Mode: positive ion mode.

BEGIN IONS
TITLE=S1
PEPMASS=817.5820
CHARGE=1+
145.101 7 C11H13+
147.117 7 C11H15+
159.117 17 C12H15+
161.133 11 C12H17+
173.133 7 C13H17+
319.242 7 C24H31+
337.253 16 C24H33O+
355.263 100 C24H35O2+
356.266 11
373.274 46 C24H37O3+
END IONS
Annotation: Composition C48H81O10+; not identified further. Likely class: Steroids and steroid derivatives. Estimated probability 1.00. tR 4.5 min.
Ranked candidates for C24H40O5 [2M+H]+: Muricholic acid, CC(CCC(=O)O)C1CCC2C3C(O)C(O)C4CC(O)CCC4(C)C3CCC12C, p=0.30; none of these, p=0.70

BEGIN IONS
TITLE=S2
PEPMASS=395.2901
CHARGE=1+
67.055 10 C5H7+
70.065 100 C4H8N+
81.070 11 C6H9+
87.092 49 C4H11N2+
88.076 17 C4H10NO+
245.190 10 C17H25O+
330.242 27 C21H32NO2+ loss of CH7NO2
359.270 43 C22H35N2O2+ loss of 2 H2O
377.280 68 C22H37N2O3+ loss of H2O
395.291 25 C22H39N2O4+ precursor
END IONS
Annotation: C22H39N2O4+; most likely C22H38N2O4 as [M+H]+. No structure assigned. Estimated probability 0.84. tR 4.5 min.

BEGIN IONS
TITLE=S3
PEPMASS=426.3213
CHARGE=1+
147.117 8 C11H15+
159.117 10 C12H15+
247.170 9
261.186 10
353.249 11
354.254 9
355.263 55 C24H35O2+ loss of H9NO3
372.262 9
373.274 100 C24H37O3+ loss of 2 H2O + NH3
374.277 12
END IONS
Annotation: [M+NH4]+ of C24H40O5. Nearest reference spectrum cholic acid, O=C(O)CCC(C)C1CCC2C3C(O)CC4CC(O)CCC4(C)C3CC(O)C12C; the fit is partial, so an isomer is as likely. (Lipids and lipid-like molecules > Steroids and steroid derivatives). tR 4.4 min.

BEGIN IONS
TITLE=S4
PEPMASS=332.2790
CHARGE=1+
60.045 100 C2H6NO+
67.054 39 C5H7+
81.070 73 C6H9+
95.086 60 C7H11+
109.101 35 C8H13+
149.060 46
279.231 60 C18H31O2+ loss of 2 H2O + NH3
296.257 41 C18H34NO2+ loss of 2 H2O
314.268 72 C18H36NO3+ loss of H2O
332.281 67 C18H38NO4+ precursor
END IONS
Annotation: C18H38NO4+; most likely C18H37NO4 as [M+H]+. No structure assigned. Estimated probability 0.74. tR 4.5 min.
Ranked candidates for C18H37NO4 [M+H]+: OCC(O)CCCCCCCCCCC1CCC(O)C(CO)N1, p=0.13; none of these, p=0.87

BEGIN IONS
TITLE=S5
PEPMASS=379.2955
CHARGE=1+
67.055 11 C5H7+
72.081 48 C4H10N+
81.070 10 C6H9+
95.085 11 C7H11+
109.102 8 C8H13+
245.190 6 C17H25O+
344.258 15 C22H34NO2+ loss of H2O + NH3
361.285 16 C22H37N2O2+ loss of H2O
362.268 13 C22H36NO3+ loss of NH3
379.296 100 C22H39N2O3+ precursor
END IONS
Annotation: C22H39N2O3+; most likely C22H38N2O3 as [M+H]+. No structure assigned. Estimated probability 0.81. tR 4.5 min.

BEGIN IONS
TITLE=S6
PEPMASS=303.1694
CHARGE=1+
81.070 7 C6H9+
95.086 8 C7H11+
107.086 9 C8H11+
124.076 20 C7H10NO+
147.118 7 C11H15+
166.087 13 C9H12NO2+
180.102 86 C10H14NO2+
243.149 97 C15H19N2O+ loss of C2H4O2
244.154 6
303.170 100 C17H23N2O3+ precursor
END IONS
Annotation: C17H23N2O3+; most likely C17H22N2O3 as [M+H]+. No structure assigned. Likely class: Tetrapyrroles and derivatives. Estimated probability 0.90. tR 4.5 min.
Ranked candidates for C17H22N2O3 [M+H]+: CCC1=C(C)C(=O)NC1=Cc1[nH]c(C)c(CCC(=O)O)c1C, p=0.17; CCC1=C(C)C(=O)NC1=Cc1[nH]c(C)c(CC(=O)OC)c1C, p=0.04; C=CC1=C(C)C(Cc2[nH]cc(CCC(=O)OC)c2C)NC1=O, p=0.04; none of these, p=0.75

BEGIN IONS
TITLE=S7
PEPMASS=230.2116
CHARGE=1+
69.070 45 C5H9+
81.070 33 C6H9+
83.086 47 C6H11+
95.086 46 C7H11+
97.101 53 C7H13+
121.101 35 C9H13+
135.117 32 C10H15+ loss of C3H13NO2
177.164 100 C13H21+ loss of 2 H2O + NH3
195.175 54 C13H23O+ loss of H2O + NH3
212.201 26 C13H26NO+ loss of H2O
END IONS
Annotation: C13H28NO2+; most likely C13H27NO2 as [M+H]+. No structure assigned. Likely class: Fatty Acyls. Estimated probability 0.81. tR 4.4 min.
Ranked candidates for C13H27NO2 [M+H]+: NC(=O)CCCCCCCCCCCCO (in silico), p=0.07; 13-amino-tridecanoic acid, NCCCCCCCCCCCCC(=O)O, p=0.05; 12-aminotridecanoic acid, CC(N)CCCCCCCCCCC(=O)O, p=0.05; none of these, p=0.83

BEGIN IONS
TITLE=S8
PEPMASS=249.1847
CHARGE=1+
67.055 14 C5H7+
81.070 32 C6H9+
91.055 24 C7H7+
93.070 51 C7H9+
95.086 26 C7H11+
107.086 41 C8H11+
121.101 100 C9H13+
135.117 14 C10H15+
149.096 14 C10H13O+
249.185 98 C16H25O2+ precursor
END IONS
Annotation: Composition C16H25O2+; not identified further. Estimated probability 1.00. tR 4.4 min.
